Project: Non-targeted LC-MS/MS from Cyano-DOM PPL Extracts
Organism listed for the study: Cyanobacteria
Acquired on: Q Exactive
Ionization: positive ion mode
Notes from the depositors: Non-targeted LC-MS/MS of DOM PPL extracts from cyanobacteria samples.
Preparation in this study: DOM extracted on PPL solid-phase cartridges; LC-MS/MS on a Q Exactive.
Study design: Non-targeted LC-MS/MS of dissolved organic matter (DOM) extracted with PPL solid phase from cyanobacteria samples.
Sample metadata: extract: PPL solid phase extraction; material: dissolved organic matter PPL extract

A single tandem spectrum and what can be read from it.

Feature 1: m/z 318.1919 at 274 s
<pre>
* 97.0651 -> 50 (C6H9O+)
* 99.0443 -> 24 (C5H7O2+)
* 99.0807 -> 21 (C6H11O+)
* 109.0650 -> 22 (C7H9O+)
* 111.0444 -> 21 (C6H7O2+)
* 111.0807 -> 81 (C7H11O+)
* 113.0599 -> 48 (C6H9O2+)
* 125.0598 -> 26 (C7H9O2+)
* 125.0961 -> 47 (C8H13O+)
* 127.0754 -> 22 (C7H11O2+)
* 153.0910 -> 47 (C9H13O2+)
* 169.0860 -> 26 (C9H13O3+)
* 171.1015 -> 100 (C9H15O3+)
* 283.1539 -> 26 (C15H23O5+ loss of H2O + NH3)
</pre>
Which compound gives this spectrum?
Composition C15H28NO6+; not identified further.
